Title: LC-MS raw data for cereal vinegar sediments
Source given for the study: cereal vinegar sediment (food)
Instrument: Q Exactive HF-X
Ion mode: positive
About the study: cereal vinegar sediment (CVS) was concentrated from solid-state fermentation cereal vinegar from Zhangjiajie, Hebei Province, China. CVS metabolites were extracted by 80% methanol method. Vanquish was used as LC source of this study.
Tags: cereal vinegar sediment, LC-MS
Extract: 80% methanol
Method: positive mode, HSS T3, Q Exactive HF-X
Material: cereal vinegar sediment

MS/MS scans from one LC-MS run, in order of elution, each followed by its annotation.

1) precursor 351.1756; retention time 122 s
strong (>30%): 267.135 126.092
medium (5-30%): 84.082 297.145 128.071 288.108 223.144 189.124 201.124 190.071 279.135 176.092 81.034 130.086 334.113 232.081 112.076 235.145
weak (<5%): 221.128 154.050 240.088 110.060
Ion C14H27N2O8+, likely [M+H]+ of C14H26N2O8; structure open.
Assigned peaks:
81.034 C5H5O+
84.082 C5H10N+
110.060 C6H8NO+
112.076 C6H10NO+
126.092 C7H12NO+
128.071 C6H10NO2+
130.086 C6H12NO2+
154.050 C7H8NO3+
176.092 C7H14NO4+
189.124 C8H17N2O3+
190.071 C7H12NO5+
201.124 C9H17N2O3+
235.145 C13H19N2O2+
240.088 C11H14NO5+
267.135 C13H19N2O4+ (loss of CH8O4)
279.135 C14H19N2O4+ (loss of H8O4)
297.145 C14H21N2O5+ (loss of 3 H2O)

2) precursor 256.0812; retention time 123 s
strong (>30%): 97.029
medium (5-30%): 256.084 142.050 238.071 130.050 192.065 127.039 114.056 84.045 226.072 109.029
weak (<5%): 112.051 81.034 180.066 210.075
Composition C11H14NO6+; not identified further. Likely class: Carboxylic acids and derivatives.
Assigned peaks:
84.045 C4H6NO+
97.029 C5H5O2+
109.029 C6H5O2+
114.056 C5H8NO2+
127.039 C6H7O3+
130.050 C5H8NO3+
142.050 C6H8NO3+
192.065 C10H10NO3+ (loss of CH2O2 + H2O)
226.072 C10H12NO5+ (loss of CH2O)
238.071 C11H12NO5+ (loss of H2O)
256.084 precursor

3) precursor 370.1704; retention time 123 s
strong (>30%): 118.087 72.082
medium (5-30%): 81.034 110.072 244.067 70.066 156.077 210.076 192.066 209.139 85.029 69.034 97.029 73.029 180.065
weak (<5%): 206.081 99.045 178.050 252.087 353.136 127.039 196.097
Level 4: C14H28NO10+.
Assigned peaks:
69.034 C4H5O+
70.066 C4H8N+
72.082 C4H10N+
73.029 C3H5O2+
81.034 C5H5O+
85.029 C4H5O2+
97.029 C5H5O2+
99.045 C5H7O2+
118.087 C5H12NO2+
192.066 C10H10NO3+
209.139 C9H21O5+
244.067 C6H14NO9+
252.087 C12H14NO5+

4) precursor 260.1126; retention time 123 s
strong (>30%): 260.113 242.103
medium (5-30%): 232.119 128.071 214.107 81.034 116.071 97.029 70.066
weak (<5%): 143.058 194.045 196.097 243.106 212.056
Composition C11H18NO6+; not identified further. Likely class: Carboxylic acids and derivatives.
Assigned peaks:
70.066 C4H8N+
81.034 C5H5O+
97.029 C5H5O2+
116.071 C5H10NO2+
128.071 C6H10NO2+
214.107 C10H16NO4+ (loss of CH2O2)
232.119 C10H18NO5+ (loss of CO)
242.103 C11H16NO5+ (loss of H2O)
260.113 precursor

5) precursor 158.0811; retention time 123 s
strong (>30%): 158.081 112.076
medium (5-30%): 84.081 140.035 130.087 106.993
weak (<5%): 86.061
Composition C7H12NO3+; not identified further.
Assigned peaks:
84.081 C5H10N+ (loss of C2H2O3)
86.061 C4H8NO+ (loss of C3H4O2)
112.076 C6H10NO+ (loss of CH2O2)
130.087 C6H12NO2+ (loss of CO)
158.081 precursor

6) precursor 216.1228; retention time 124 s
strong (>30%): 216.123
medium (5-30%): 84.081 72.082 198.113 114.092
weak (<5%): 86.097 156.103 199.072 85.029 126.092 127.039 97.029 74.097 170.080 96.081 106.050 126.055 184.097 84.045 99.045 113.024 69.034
Composition C10H18NO4+; not identified further.
Assigned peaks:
69.034 C4H5O+
72.082 C4H10N+
74.097 C4H12N+
84.045 C4H6NO+
84.081 C5H10N+
85.029 C4H5O2+
86.097 C5H12N+
96.081 C6H10N+
97.029 C5H5O2+
99.045 C5H7O2+
106.050 C3H8NO3+
113.024 C5H5O3+
114.092 C6H12NO+
126.055 C6H8NO2+ (loss of C4H10O2)
126.092 C7H12NO+ (loss of C3H6O3)
127.039 C6H7O3+ (loss of C4H11NO)
156.103 C8H14NO2+ (loss of C2H4O2)
184.097 C9H14NO3+ (loss of CH4O)
198.113 C10H16NO3+ (loss of H2O)
216.123 precursor

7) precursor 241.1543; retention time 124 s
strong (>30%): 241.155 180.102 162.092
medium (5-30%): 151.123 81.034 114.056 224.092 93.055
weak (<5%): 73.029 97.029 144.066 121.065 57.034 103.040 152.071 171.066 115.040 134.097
Composition C12H21N2O3+; not identified further.
Assigned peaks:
73.029 C3H5O2+
81.034 C5H5O+
93.055 C3H9O3+
97.029 C5H5O2+
114.056 C5H8NO2+
121.065 C8H9O+
144.066 C6H10NO3+ (loss of C6H11N)
151.123 C9H15N2+ (loss of C3H6O3)
162.092 C10H12NO+ (loss of C2H9NO2)
180.102 C10H14NO2+ (loss of C2H7NO)
241.155 precursor

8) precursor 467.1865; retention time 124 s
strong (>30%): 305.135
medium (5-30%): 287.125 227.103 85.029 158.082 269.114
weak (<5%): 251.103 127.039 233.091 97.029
Composition C18H31N2O12+; not identified further.
Assigned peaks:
85.029 C4H5O2+
158.082 C7H12NO3+
227.103 C10H15N2O4+
251.103 C12H15N2O4+
269.114 C12H17N2O5+
287.125 C12H19N2O6+
305.135 C12H21N2O7+

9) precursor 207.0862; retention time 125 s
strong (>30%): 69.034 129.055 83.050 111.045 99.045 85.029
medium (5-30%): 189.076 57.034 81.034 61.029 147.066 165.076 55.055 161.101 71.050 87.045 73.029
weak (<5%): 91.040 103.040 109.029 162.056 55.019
Composition C8H15O6+; not identified further.
Assigned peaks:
55.055 C4H7+
57.034 C3H5O+
61.029 C2H5O2+
69.034 C4H5O+
71.050 C4H7O+
73.029 C3H5O2+
81.034 C5H5O+
83.050 C5H7O+
85.029 C4H5O2+
87.045 C4H7O2+
91.040 C3H7O3+
99.045 C5H7O2+
103.040 C4H7O3+
111.045 C6H7O2+ (loss of C2H8O4)
129.055 C6H9O3+ (loss of C2H6O3)
147.066 C6H11O4+ (loss of C2H4O2)
165.076 C6H13O5+ (loss of C2H2O)
189.076 C8H13O5+ (loss of H2O)

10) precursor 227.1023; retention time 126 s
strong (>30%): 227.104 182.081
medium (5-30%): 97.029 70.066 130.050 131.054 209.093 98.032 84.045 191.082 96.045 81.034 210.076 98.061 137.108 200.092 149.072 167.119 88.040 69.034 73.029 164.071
Composition C10H15N2O4+; not identified further.
Assigned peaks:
69.034 C4H5O+
70.066 C4H8N+
73.029 C3H5O2+
81.034 C5H5O+
84.045 C4H6NO+
88.040 C3H6NO2+
96.045 C5H6NO+
97.029 C5H5O2+
98.061 C5H8NO+
130.050 C5H8NO3+ (loss of C5H7NO)
137.108 C8H13N2+ (loss of C2H2O4)
149.072 C8H9N2O+ (loss of C2H6O3)
164.071 C9H10NO2+ (loss of CH5NO2)
182.081 C9H12NO3+ (loss of CH3NO)
191.082 C10H11N2O2+ (loss of 2 H2O)
200.092 C9H14NO4+ (loss of HCN)
209.093 C10H13N2O3+ (loss of H2O)
227.104 precursor

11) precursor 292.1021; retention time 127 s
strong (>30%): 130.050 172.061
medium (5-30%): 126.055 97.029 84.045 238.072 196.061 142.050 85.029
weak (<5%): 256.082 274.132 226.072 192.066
Composition C11H18NO8+; not identified further.
Assigned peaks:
84.045 C4H6NO+
85.029 C4H5O2+
97.029 C5H5O2+
126.055 C6H8NO2+
130.050 C5H8NO3+
142.050 C6H8NO3+
172.061 C7H10NO4+
196.061 C9H10NO4+ (loss of C2H8O4)
226.072 C10H12NO5+ (loss of CH6O3)
238.072 C11H12NO5+ (loss of 3 H2O)
256.082 C11H14NO6+ (loss of 2 H2O)

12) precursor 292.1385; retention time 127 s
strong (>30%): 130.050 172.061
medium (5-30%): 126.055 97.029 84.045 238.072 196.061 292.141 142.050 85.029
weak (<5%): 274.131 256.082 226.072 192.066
Composition C12H22NO7+; not identified further.
Assigned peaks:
84.045 C4H6NO+
85.029 C4H5O2+
97.029 C5H5O2+
126.055 C6H8NO2+
130.050 C5H8NO3+
142.050 C6H8NO3+
172.061 C7H10NO4+
196.061 C9H10NO4+ (loss of C3H12O3)
226.072 C10H12NO5+ (loss of C2H10O2)
292.141 precursor

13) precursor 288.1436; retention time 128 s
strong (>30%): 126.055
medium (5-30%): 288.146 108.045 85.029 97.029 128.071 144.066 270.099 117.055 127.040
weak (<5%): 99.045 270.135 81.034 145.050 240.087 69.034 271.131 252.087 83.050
Composition C13H22NO6+; not identified further.
Assigned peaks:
81.034 C5H5O+
85.029 C4H5O2+
97.029 C5H5O2+
99.045 C5H7O2+
108.045 C6H6NO+
117.055 C5H9O3+
126.055 C6H8NO2+
127.040 C6H7O3+
128.071 C6H10NO2+
144.066 C6H10NO3+
145.050 C6H9O4+
270.135 C13H20NO5+ (loss of H2O)
288.146 precursor

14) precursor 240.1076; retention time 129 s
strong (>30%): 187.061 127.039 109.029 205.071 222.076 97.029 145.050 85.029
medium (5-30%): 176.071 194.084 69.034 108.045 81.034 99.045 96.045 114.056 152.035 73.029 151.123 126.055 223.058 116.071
Ion C8H18NO7+, likely [M+NH4]+ of C8H14O7; structure open.
Assigned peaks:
69.034 C4H5O+
73.029 C3H5O2+
81.034 C5H5O+
85.029 C4H5O2+
97.029 C5H5O2+
99.045 C5H7O2+
109.029 C6H5O2+
127.039 C6H7O3+
145.050 C6H9O4+ (loss of C2H9NO3)
152.035 C7H6NO3+ (loss of CH12O4)
187.061 C8H11O5+ (loss of 2 H2O + NH3)
205.071 C8H13O6+ (loss of H2O + NH3)

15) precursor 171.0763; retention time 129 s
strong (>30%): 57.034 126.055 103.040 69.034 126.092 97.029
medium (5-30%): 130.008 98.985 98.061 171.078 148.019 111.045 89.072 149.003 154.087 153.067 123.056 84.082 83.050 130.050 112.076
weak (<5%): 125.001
Composition C7H11N2O3+; not identified further.
Assigned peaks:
57.034 C3H5O+
69.034 C4H5O+
83.050 C5H7O+ (loss of C2H4N2O2)
84.082 C5H10N+ (loss of C2HNO3)
89.072 C3H9N2O+ (loss of C4H2O2)
97.029 C5H5O2+ (loss of C2H6N2O)
98.061 C5H8NO+ (loss of C2H3NO2)
103.040 C4H7O3+ (loss of C3H4N2)
111.045 C6H7O2+ (loss of CH4N2O)
112.076 C6H10NO+ (loss of CHNO2)
123.056 C6H7N2O+ (loss of CH4O2)
126.055 C6H8NO2+ (loss of CH3NO)
130.050 C5H8NO3+ (loss of C2H3N)
153.067 C7H9N2O2+ (loss of H2O)
171.078 precursor

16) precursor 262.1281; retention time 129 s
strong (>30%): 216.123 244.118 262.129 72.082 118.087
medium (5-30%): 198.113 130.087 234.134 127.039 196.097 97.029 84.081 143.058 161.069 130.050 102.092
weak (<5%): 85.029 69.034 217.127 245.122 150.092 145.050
Composition C11H20NO6+; not identified further. Likely class: Carboxylic acids and derivatives.
Assigned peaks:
69.034 C4H5O+
72.082 C4H10N+
84.081 C5H10N+
85.029 C4H5O2+
97.029 C5H5O2+
102.092 C5H12NO+
118.087 C5H12NO2+
127.039 C6H7O3+
130.050 C5H8NO3+
130.087 C6H12NO2+
196.097 C10H14NO3+ (loss of CH6O3)
198.113 C10H16NO3+ (loss of CH2O2 + H2O)
216.123 C10H18NO4+ (loss of CH2O2)
234.134 C10H20NO5+ (loss of CO)
244.118 C11H18NO5+ (loss of H2O)
262.129 precursor

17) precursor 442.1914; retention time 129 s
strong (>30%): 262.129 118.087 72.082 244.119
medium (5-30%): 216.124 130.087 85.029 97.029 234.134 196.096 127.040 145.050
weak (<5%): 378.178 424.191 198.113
Composition C17H32NO12+; not identified further.
Assigned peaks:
72.082 C4H10N+
85.029 C4H5O2+
97.029 C5H5O2+
118.087 C5H12NO2+
127.040 C6H7O3+
130.087 C6H12NO2+
145.050 C6H9O4+
216.124 C10H18NO4+
234.134 C10H20NO5+
244.119 C11H18NO5+
262.129 C11H20NO6+
378.178 C16H28NO9+ (loss of CH2O2 + H2O)

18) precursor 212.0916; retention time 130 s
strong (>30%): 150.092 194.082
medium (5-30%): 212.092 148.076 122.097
Composition C10H14NO4+; not identified further.
Assigned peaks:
122.097 C8H12N+ (loss of C2H2O4)
148.076 C9H10NO+ (loss of CH2O2 + H2O)
150.092 C9H12NO+ (loss of CH2O3)
194.082 C10H12NO3+ (loss of H2O)
212.092 precursor

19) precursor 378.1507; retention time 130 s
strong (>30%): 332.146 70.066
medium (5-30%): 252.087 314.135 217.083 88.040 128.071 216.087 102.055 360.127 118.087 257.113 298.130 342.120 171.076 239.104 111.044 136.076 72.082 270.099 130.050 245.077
Ion C14H24N3O9+, likely [M+H]+ of C14H23N3O9; structure open.
Assigned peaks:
70.066 C4H8N+
72.082 C4H10N+
88.040 C3H6NO2+
102.055 C4H8NO2+
111.044 C6H7O2+
118.087 C5H12NO2+
128.071 C6H10NO2+
130.050 C5H8NO3+
136.076 C8H10NO+
171.076 C7H11N2O3+
216.087 C9H14NO5+
217.083 C8H13N2O5+
239.104 C11H15N2O4+
245.077 C9H13N2O6+
252.087 C12H14NO5+
270.099 C12H16NO6+
332.146 C13H22N3O7+ (loss of CH2O2)

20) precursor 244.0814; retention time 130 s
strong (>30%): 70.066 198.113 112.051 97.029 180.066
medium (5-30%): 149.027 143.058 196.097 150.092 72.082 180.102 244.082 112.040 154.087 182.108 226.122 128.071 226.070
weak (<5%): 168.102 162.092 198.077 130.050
Composition C10H14NO6+; not identified further. This ion alone may not settle the call.
Assigned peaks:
70.066 C4H8N+
72.082 C4H10N+
97.029 C5H5O2+
112.040 C5H6NO2+
128.071 C6H10NO2+
154.087 C8H12NO2+ (loss of C2H2O4)
180.066 C9H10NO3+ (loss of CH2O2 + H2O)
198.077 C9H12NO4+ (loss of CH2O2)
244.082 precursor
